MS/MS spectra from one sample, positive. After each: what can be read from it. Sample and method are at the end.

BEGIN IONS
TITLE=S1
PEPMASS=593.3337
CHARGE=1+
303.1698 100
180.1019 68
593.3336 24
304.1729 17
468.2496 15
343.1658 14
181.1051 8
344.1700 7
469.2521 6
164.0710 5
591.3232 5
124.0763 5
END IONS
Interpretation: Likely formula C33H44N4O6 ([M+H]+, ion C33H45N4O6+). Class: Tetrapyrroles and derivatives. RT = 4.6 min.
Fragment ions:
m/z 124.0763 C7H10NO+
m/z 164.0710 C9H10NO2+
m/z 180.1019 C10H14NO2+
m/z 303.1698 C17H23N2O3+
m/z 343.1658 C19H23N2O4+
m/z 468.2496 C26H34N3O5+ (C7H11NO lost)
m/z 593.3336 C33H45N4O6+ precursor
Structure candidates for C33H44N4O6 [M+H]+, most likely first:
0.47 Urobilinogen, CCC1=C(C)C(Cc2[nH]c(Cc3[nH]c(CC4NC(=O)C(C)=C4CC)c(C)c3CCC(=O)O)c(CCC(=O)O)c2C)NC1=O
0.14 CCC1=C(C)C(Cc2[nH]c(Cc3[nH]c(CC4NC(=O)C(CC)=C4C)c(C)c3CCC(=O)O)c(CCC(=O)O)c2C)NC1=O
0.39 none of these

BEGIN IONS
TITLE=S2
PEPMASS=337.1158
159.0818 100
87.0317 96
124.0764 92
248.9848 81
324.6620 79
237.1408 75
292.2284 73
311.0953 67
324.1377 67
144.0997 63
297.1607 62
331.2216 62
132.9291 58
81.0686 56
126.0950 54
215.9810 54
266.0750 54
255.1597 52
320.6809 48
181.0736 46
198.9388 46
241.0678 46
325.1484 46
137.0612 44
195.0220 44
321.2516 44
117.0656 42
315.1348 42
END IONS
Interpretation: No annotation. RT = 3.7 min

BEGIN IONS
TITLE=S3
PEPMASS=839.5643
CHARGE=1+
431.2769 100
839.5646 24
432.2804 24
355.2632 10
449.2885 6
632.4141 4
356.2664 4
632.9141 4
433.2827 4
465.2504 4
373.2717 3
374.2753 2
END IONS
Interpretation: Ion formula C48H80NaO10+; adduct and structure open. Class: Steroids and steroid derivatives. RT = 4.5 min.
Fragment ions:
m/z 355.2632 C24H35O2+
m/z 431.2769 C24H40NaO5+
m/z 839.5646 C48H80NaO10+ precursor

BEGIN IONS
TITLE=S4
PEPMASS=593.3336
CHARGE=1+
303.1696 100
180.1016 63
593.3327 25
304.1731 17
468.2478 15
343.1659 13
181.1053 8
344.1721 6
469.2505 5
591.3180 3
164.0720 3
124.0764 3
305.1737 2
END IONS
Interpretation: Likely formula C33H44N4O6 ([M+H]+, ion C33H45N4O6+). Class: Tetrapyrroles and derivatives. RT = 4.7 min.
Fragment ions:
m/z 180.1016 C10H14NO2+
m/z 303.1696 C17H23N2O3+
m/z 343.1659 C19H23N2O4+
m/z 468.2478 C26H34N3O5+ (C7H11NO lost)
m/z 593.3327 C33H45N4O6+ precursor
Structure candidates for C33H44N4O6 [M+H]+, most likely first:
0.47 Urobilinogen, CCC1=C(C)C(Cc2[nH]c(Cc3[nH]c(CC4NC(=O)C(C)=C4CC)c(C)c3CCC(=O)O)c(CCC(=O)O)c2C)NC1=O
0.14 CCC1=C(C)C(Cc2[nH]c(Cc3[nH]c(CC4NC(=O)C(CC)=C4C)c(C)c3CCC(=O)O)c(CCC(=O)O)c2C)NC1=O
0.39 none of these

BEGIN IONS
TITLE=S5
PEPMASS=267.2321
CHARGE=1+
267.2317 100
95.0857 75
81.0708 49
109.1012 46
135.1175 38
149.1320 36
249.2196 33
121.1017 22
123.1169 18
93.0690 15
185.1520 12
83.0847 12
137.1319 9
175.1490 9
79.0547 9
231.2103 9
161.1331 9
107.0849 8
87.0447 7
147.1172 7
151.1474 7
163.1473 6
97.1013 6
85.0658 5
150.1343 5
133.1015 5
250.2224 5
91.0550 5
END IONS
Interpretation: Ion formula C17H31O2+; adduct and structure open. RT = 5.0 min.
Fragment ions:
m/z 79.0547 C6H7+ (C11H24O2 lost)
m/z 81.0708 C6H9+ (C11H22O2 lost)
m/z 83.0847 C6H11+ (C11H20O2 lost)
m/z 87.0447 C4H7O2+ (C13H24 lost)
m/z 91.0550 C7H7+ (C10H24O2 lost)
m/z 93.0690 C7H9+ (C10H22O2 lost)
m/z 95.0857 C7H11+ (C10H20O2 lost)
m/z 97.1013 C7H13+ (C10H18O2 lost)
m/z 107.0849 C8H11+ (C9H20O2 lost)
m/z 109.1012 C8H13+ (C9H18O2 lost)
m/z 121.1017 C9H13+ (C8H18O2 lost)
m/z 123.1169 C9H15+ (C8H16O2 lost)
m/z 133.1015 C10H13+ (C7H18O2 lost)
m/z 135.1175 C10H15+ (C7H16O2 lost)
m/z 137.1319 C10H17+ (C7H14O2 lost)
m/z 149.1320 C11H17+ (C6H14O2 lost)
m/z 151.1474 C11H19+ (C6H12O2 lost)
m/z 163.1473 C12H19+ (C5H12O2 lost)
m/z 231.2103 C17H27+ (2 H2O lost)
m/z 267.2317 C17H31O2+ precursor

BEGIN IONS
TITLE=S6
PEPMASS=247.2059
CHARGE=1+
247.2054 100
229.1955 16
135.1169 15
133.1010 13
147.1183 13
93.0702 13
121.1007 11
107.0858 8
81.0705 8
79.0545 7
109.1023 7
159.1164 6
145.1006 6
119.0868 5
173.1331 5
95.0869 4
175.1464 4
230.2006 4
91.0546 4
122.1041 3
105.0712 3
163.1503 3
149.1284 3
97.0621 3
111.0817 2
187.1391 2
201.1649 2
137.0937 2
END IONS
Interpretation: Ion formula C17H27O+; adduct and structure open. RT = 4.9 min.
Fragment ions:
m/z 79.0545 C6H7+ (C11H20O lost)
m/z 81.0705 C6H9+ (C11H18O lost)
m/z 91.0546 C7H7+ (C10H20O lost)
m/z 93.0702 C7H9+ (C10H18O lost)
m/z 107.0858 C8H11+ (C9H16O lost)
m/z 121.1007 C9H13+ (C8H14O lost)
m/z 133.1010 C10H13+ (C7H14O lost)
m/z 135.1169 C10H15+ (C7H12O lost)
m/z 145.1006 C11H13+ (C6H14O lost)
m/z 159.1164 C12H15+ (C5H12O lost)
m/z 173.1331 C13H17+ (C4H10O lost)
m/z 229.1955 C17H25+ (H2O lost)
m/z 247.2054 C17H27O+ precursor
Structure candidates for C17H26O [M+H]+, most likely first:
0.12 CC(=O)CC1(C)C2CC3(CC=C2C)C(C)CCC13
0.03 CCC=CCC=CCC=CCC=CCCC(C)=O (in silico)
0.85 none of these

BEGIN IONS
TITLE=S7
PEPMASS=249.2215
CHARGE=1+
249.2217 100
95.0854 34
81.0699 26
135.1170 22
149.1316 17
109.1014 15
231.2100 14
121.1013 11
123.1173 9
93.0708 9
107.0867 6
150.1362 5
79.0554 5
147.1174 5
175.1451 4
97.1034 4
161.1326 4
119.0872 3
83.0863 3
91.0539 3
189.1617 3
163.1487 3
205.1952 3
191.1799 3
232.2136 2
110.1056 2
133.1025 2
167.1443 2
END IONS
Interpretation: Ion formula C17H29O+; adduct and structure open. RT = 5.0 min.
Fragment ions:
m/z 81.0699 C6H9+ (C11H20O lost)
m/z 83.0863 C6H11+ (C11H18O lost)
m/z 91.0539 C7H7+ (C10H22O lost)
m/z 93.0708 C7H9+ (C10H20O lost)
m/z 95.0854 C7H11+ (C10H18O lost)
m/z 109.1014 C8H13+ (C9H16O lost)
m/z 121.1013 C9H13+ (C8H16O lost)
m/z 123.1173 C9H15+ (C8H14O lost)
m/z 135.1170 C10H15+ (C7H14O lost)
m/z 147.1174 C11H15+ (C6H14O lost)
m/z 149.1316 C11H17+ (C6H12O lost)
m/z 161.1326 C12H17+ (C5H12O lost)
m/z 163.1487 C12H19+ (C5H10O lost)
m/z 191.1799 C14H23+ (C3H6O lost)
m/z 205.1952 C15H25+ (C2H4O lost)
m/z 231.2100 C17H27+ (H2O lost)
m/z 249.2217 C17H29O+ precursor

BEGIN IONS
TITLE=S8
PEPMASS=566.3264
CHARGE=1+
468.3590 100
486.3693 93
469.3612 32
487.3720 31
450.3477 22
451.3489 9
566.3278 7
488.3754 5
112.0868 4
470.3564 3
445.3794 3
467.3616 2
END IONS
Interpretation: Likely formula C29H47N3O6S ([M+H]+, ion C29H48N3O6S+). Class: Steroids and steroid derivatives. RT = 3.8 min.
Fragment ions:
m/z 112.0868 C5H10N3+
m/z 468.3590 C29H46N3O2+ (H2O4S lost)
m/z 486.3693 C29H48N3O3+ (SO3 lost)
m/z 566.3278 C29H48N3O6S+ precursor
Structure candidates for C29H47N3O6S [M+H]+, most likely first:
0.07 CC(CCC(=O)NCCc1cnc[nH]1)C1CCC2C3C(O)CC4CC(OS(=O)(=O)O)CCC4(C)C3CCC12C (in silico)
0.06 CC(CCC(=O)NCCc1cnc[nH]1)C1CCC2C3CCC4CC(OS(=O)(=O)O)CCC4(C)C3CC(O)C12C (in silico)
0.04 CC(CCC(=O)NCCc1cnc[nH]1)C1CCC2C3C(OS(=O)(=O)O)CC4CC(O)CCC4(C)C3CCC12C (in silico)
0.83 none of these

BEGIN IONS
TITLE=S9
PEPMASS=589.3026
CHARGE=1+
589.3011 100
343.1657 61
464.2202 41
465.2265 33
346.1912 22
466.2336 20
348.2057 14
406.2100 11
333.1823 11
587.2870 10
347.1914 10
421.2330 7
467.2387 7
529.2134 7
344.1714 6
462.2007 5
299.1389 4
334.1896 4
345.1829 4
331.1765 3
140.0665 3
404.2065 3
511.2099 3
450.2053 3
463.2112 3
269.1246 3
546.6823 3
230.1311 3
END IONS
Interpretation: Likely formula C33H40N4O6 ([M+H]+, ion C33H41N4O6+). Class: Tetrapyrroles and derivatives. RT = 4.0 min.
Fragment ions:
m/z 269.1246 C11H17N4O4+
m/z 299.1389 C17H19N2O3+
m/z 331.1765 C17H23N4O3+
m/z 333.1823 C21H23N3O+•
m/z 343.1657 C19H23N2O4+
m/z 346.1912 C22H24N3O+
m/z 347.1914 C14H27N4O6+
m/z 348.2057 C22H26N3O+
m/z 404.2065 C22H30NO6+ (C11H11N3 lost)
m/z 406.2100 C21H30N2O6+•
m/z 421.2330 C22H33N2O6+ (C11H8N2 lost)
m/z 450.2053 C30H28NO3+ (C3H13N3O3 lost)
m/z 462.2007 C26H28N3O5+ (C7H13NO lost)
m/z 463.2112 C28H31O6+ (C5H10N4 lost)
m/z 464.2202 C31H30NO3+ (C2H11N3O3 lost)
m/z 465.2265 C28H33O6+ (C5H8N4 lost)
m/z 466.2336 C26H32N3O5+ (C7H9NO lost)
m/z 589.3011 C33H41N4O6+ precursor
Structure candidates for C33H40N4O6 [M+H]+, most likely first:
0.12 CC=C1C(=Cc2[nH]c(C=C3N=C(CC4NC(=O)C(CC)=C4C)C(C)=C3CCC(=O)O)c(CCC(=O)O)c2C)NC(=O)C1C (in silico)
0.88 none of these

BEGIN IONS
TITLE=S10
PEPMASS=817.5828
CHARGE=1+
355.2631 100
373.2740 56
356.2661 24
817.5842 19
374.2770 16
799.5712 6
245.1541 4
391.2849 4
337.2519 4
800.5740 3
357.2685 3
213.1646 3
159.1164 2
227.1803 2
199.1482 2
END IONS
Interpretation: Ion formula C48H81O10+; adduct and structure open. Class: Steroids and steroid derivatives. RT = 4.5 min.
Fragment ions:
m/z 245.1541 C16H21O2+
m/z 355.2631 C24H35O2+
m/z 373.2740 C24H37O3+
m/z 799.5712 C48H79O9+ (H2O lost)
m/z 817.5842 C48H81O10+ precursor
Structure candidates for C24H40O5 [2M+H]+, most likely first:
0.30 cholic acid, CC(CCC(=O)O)C1CCC2C3C(O)CC4CC(O)CCC4(C)C3CC(O)C12C
0.70 none of these

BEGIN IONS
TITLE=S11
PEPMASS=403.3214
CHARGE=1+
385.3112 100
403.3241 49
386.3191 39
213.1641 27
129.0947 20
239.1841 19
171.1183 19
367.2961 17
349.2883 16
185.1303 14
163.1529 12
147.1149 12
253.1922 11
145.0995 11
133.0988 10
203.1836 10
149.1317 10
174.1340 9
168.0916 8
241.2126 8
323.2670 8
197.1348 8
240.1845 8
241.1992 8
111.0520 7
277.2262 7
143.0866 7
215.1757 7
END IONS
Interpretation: Ion formula C26H43O3+; adduct and structure open. RT = 4.4 min.
Fragment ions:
m/z 149.1317 C11H17+
m/z 213.1641 C16H21+ (C10H22O3 lost)
m/z 349.2883 C26H37+ (3 H2O lost)
m/z 385.3112 C26H41O2+ (H2O lost)
m/z 386.3191 C26H42O2+•
m/z 403.3241 C26H43O3+ precursor

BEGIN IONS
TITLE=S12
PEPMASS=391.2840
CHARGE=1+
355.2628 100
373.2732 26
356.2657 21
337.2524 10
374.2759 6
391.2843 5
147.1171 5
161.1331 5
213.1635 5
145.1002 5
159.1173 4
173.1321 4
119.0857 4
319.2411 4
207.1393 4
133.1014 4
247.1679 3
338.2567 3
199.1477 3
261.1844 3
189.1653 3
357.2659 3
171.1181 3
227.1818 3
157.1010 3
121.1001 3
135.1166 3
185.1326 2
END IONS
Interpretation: Ion formula C24H39O4+; adduct and structure open. Class: Steroids and steroid derivatives. RT = 3.9 min.
Fragment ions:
m/z 119.0857 C9H11+
m/z 145.1002 C11H13+
m/z 147.1171 C11H15+
m/z 159.1173 C12H15+
m/z 161.1331 C12H17+
m/z 173.1321 C13H17+
m/z 213.1635 C16H21+ (C8H18O4 lost)
m/z 319.2411 C24H31+ (H8O4 lost)
m/z 337.2524 C24H33O+ (3 H2O lost)
m/z 355.2628 C24H35O2+ (2 H2O lost)
m/z 373.2732 C24H37O3+ (H2O lost)
m/z 391.2843 C24H39O4+ precursor

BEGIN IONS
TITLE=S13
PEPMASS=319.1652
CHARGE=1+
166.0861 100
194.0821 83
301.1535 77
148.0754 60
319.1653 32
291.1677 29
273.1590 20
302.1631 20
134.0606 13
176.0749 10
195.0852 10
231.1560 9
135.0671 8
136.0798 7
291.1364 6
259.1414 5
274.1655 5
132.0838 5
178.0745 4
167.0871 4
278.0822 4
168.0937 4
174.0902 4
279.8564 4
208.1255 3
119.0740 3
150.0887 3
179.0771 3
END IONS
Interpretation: Likely formula C17H22N2O4 ([M+H]+, ion C17H23N2O4+). RT = 3.2 min.
Fragment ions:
m/z 134.0606 C8H8NO+ (C9H15NO3 lost)
m/z 148.0754 C9H10NO+ (C8H13NO3 lost)
m/z 166.0861 C9H12NO2+ (C8H11NO2 lost)
m/z 273.1590 C16H21N2O2+ (CH2O2 lost)
m/z 301.1535 C17H21N2O3+ (H2O lost)
m/z 302.1631 C17H22N2O3+•
m/z 319.1653 C17H23N2O4+ precursor

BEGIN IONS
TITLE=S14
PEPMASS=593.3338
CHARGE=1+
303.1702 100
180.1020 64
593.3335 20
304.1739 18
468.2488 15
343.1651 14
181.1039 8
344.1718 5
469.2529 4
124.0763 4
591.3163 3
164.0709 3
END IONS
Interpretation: Likely formula C33H44N4O6 ([M+H]+, ion C33H45N4O6+). Class: Tetrapyrroles and derivatives. RT = 4.7 min.
Fragment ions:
m/z 124.0763 C7H10NO+
m/z 180.1020 C10H14NO2+
m/z 303.1702 C17H23N2O3+
m/z 343.1651 C19H23N2O4+
m/z 468.2488 C26H34N3O5+ (C7H11NO lost)
m/z 593.3335 C33H45N4O6+ precursor
Structure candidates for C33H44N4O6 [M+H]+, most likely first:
0.47 Urobilinogen, CCC1=C(C)C(Cc2[nH]c(Cc3[nH]c(CC4NC(=O)C(C)=C4CC)c(C)c3CCC(=O)O)c(CCC(=O)O)c2C)NC1=O
0.14 CCC1=C(C)C(Cc2[nH]c(Cc3[nH]c(CC4NC(=O)C(CC)=C4C)c(C)c3CCC(=O)O)c(CCC(=O)O)c2C)NC1=O
0.39 none of these

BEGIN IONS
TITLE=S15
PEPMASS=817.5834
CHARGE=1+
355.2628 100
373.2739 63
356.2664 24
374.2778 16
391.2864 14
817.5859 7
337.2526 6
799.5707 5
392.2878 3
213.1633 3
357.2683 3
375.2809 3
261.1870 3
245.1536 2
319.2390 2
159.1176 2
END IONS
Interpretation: Ion formula C48H81O10+; adduct and structure open. Class: Steroids and steroid derivatives. RT = 3.9 min.
Fragment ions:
m/z 337.2526 C24H33O+
m/z 355.2628 C24H35O2+
m/z 373.2739 C24H37O3+
m/z 799.5707 C48H79O9+ (H2O lost)
m/z 817.5859 C48H81O10+ precursor
Structure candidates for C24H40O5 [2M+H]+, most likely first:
0.30 cholic acid, CC(CCC(=O)O)C1CCC2C3C(O)CC4CC(O)CCC4(C)C3CC(O)C12C
0.70 none of these

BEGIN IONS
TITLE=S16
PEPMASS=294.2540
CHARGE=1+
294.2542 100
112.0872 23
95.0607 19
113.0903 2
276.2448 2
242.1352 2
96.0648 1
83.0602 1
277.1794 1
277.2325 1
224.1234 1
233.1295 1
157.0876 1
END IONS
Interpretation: Likely formula C17H31N3O ([M+H]+, ion C17H32N3O+). Class: Fatty Acyls. RT = 4.6 min.
Fragment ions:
m/z 83.0602 C4H7N2+
m/z 95.0607 C5H7N2+ (C12H25NO lost)
m/z 112.0872 C5H10N3+ (C12H22O lost)
m/z 294.2542 C17H32N3O+ precursor

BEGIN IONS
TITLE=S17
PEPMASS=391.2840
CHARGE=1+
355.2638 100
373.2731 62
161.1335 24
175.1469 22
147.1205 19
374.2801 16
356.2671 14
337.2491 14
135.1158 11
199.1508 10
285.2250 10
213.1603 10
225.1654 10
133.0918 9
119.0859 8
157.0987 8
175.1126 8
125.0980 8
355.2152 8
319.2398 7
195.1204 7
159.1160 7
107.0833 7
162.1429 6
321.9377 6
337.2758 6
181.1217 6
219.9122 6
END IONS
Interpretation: Ion formula C24H39O4+; adduct and structure open. Class: Steroids and steroid derivatives. RT = 4.2 min.
Fragment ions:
m/z 119.0859 C9H11+
m/z 135.1158 C10H15+
m/z 159.1160 C12H15+
m/z 175.1126 C12H15O+
m/z 181.1217 C11H17O2+
m/z 355.2638 C24H35O2+ (2 H2O lost)
m/z 373.2731 C24H37O3+ (H2O lost)
m/z 374.2801 C24H38O3+•
Structure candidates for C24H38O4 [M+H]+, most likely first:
0.07 3a,7k-chenodeoxy-cholic-acid, CC(CCC(=O)O)C1CCC2C3C(=O)CC4CC(O)CCC4(C)C3CCC12C
0.05 3beta-Hydroxy-11-oxo-5beta-cholan-24-oic Acid, CC(CCC(=O)O)C1CCC2C3CCC4CC(O)CCC4(C)C3C(=O)CC12C
0.03 12alpha-hydroxy-3-oxo-5beta-cholan-24-oate, CC(CCC(=O)O)C1CCC2C3CCC4CC(=O)CCC4(C)C3CC(O)C12C
0.03 7alpha-hydroxy-3-oxo-5beta-cholan-24-oate, CC(CCC(=O)O)C1CCC2C3C(O)CC4CC(=O)CCC4(C)C3CCC12C
0.03 CC(CCC(=O)O)C1CCC2C3CC(=O)C4CC(O)CCC4(C)C3CCC12C
0.79 none of these

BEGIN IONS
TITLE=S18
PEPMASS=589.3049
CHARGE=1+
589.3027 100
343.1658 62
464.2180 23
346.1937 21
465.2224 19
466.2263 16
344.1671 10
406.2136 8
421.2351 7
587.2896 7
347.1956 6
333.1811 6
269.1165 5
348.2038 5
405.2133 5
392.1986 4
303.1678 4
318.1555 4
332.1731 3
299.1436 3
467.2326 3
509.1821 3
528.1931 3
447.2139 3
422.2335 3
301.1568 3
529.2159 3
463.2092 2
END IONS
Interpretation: Likely formula C33H40N4O6 ([M+H]+, ion C33H41N4O6+). Class: Tetrapyrroles and derivatives. RT = 4.1 min.
Fragment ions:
m/z 269.1165 C17H17O3+
m/z 299.1436 C22H19O+
m/z 333.1811 C18H25N2O4+
m/z 343.1658 C19H23N2O4+
m/z 346.1937 C24H26O2+•
m/z 405.2133 C20H29N4O5+ (C13H12O lost)
m/z 421.2351 C25H31N3O3+•
m/z 422.2335 C26H32NO4+ (C7H9N3O2 lost)
m/z 464.2180 C26H30N3O5+ (C7H11NO lost)
m/z 466.2263 C30H30N2O3+•
m/z 589.3027 C33H41N4O6+ precursor
Structure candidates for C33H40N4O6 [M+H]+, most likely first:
0.12 CC=C1C(=Cc2[nH]c(C=C3N=C(CC4NC(=O)C(CC)=C4C)C(C)=C3CCC(=O)O)c(CCC(=O)O)c2C)NC(=O)C1C (in silico)
0.88 none of these

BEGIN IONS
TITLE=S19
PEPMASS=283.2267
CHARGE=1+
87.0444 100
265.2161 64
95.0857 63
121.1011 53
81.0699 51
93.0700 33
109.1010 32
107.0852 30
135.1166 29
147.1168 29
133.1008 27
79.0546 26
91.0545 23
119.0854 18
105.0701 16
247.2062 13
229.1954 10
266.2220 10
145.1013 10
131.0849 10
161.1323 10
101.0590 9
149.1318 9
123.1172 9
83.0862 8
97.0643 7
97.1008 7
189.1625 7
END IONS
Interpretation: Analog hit: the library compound | C=CCCCCCCCCCC=CC(O)CC(O)CO | [M+H-H2O]+ | delta +15.9949 | +O. Ion formula C17H31O3+. Most simply an extra oxygen (hydroxylated or oxidized form), position undetermined. The link is tentative. RT = 4.9 min.
Fragment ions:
m/z 79.0546 C6H7+
m/z 81.0699 C6H9+
m/z 83.0862 C6H11+
m/z 87.0444 C4H7O2+ (C13H24O lost)
m/z 91.0545 C7H7+ (C10H24O3 lost)
m/z 93.0700 C7H9+ (C10H22O3 lost)
m/z 95.0857 C7H11+ (C10H20O3 lost)
m/z 97.0643 C6H9O+ (C11H22O2 lost)
m/z 97.1008 C7H13+ (C10H18O3 lost)
m/z 101.0590 C5H9O2+ (C12H22O lost)
m/z 105.0701 C8H9+ (C9H22O3 lost)
m/z 107.0852 C8H11+ (C9H20O3 lost)
m/z 109.1010 C8H13+ (C9H18O3 lost)
m/z 119.0854 C9H11+ (C8H20O3 lost)
m/z 121.1011 C9H13+ (C8H18O3 lost)
m/z 131.0849 C10H11+ (C7H20O3 lost)
m/z 133.1008 C10H13+ (C7H18O3 lost)
m/z 135.1166 C10H15+ (C7H16O3 lost)
m/z 145.1013 C11H13+ (C6H18O3 lost)
m/z 147.1168 C11H15+ (C6H16O3 lost)
m/z 149.1318 C11H17+ (C6H14O3 lost)
m/z 247.2062 C17H27O+ (2 H2O lost)
m/z 265.2161 C17H29O2+ (H2O lost)

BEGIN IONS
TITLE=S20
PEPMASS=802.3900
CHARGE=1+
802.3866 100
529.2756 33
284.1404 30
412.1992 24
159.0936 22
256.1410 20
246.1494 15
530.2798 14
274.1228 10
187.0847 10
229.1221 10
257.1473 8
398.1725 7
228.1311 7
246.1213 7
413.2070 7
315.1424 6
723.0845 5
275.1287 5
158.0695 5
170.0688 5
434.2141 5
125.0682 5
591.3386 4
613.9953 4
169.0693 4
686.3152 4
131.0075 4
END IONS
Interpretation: Likely formula C40H51N9O9 ([M+H]+, ion C40H52N9O9+). Class: Carboxylic acids and derivatives. RT = 3.5 min.
Fragment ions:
m/z 170.0688 C7H10N2O3+•
m/z 229.1221 C15H17O2+
m/z 246.1213 C9H12N9+
m/z 246.1494 C15H20NO2+
m/z 256.1410 C10H18N5O3+
m/z 274.1228 C19H16NO+
m/z 284.1404 C18H20O3+•
m/z 686.3152 C35H42N8O7+•
m/z 802.3866 C40H52N9O9+ precursor

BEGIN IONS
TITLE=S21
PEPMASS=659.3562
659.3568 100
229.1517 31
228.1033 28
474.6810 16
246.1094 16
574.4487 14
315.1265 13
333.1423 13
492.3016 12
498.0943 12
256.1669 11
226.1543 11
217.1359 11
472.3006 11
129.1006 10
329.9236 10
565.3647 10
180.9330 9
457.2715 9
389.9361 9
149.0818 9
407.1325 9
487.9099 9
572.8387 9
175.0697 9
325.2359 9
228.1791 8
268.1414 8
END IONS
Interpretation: Not annotated. RT = 3.1 min

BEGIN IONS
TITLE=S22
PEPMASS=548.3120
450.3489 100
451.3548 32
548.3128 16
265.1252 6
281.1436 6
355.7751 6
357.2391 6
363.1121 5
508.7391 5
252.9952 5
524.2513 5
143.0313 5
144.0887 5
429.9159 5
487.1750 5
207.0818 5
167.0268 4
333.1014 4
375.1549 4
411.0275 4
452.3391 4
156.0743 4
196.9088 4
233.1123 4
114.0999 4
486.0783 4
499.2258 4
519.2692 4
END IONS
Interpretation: No annotation. RT = 3.9 min

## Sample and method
Sample origin: Homo sapiens
Instrument: impact
Time: day 0
Material: feces
Clinical group: healthy
Method: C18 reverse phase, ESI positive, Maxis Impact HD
Extract: ethanol-water (9:1)
Study: Malawi Legume Study
Keywords: Stool, metabolomics
MassIVE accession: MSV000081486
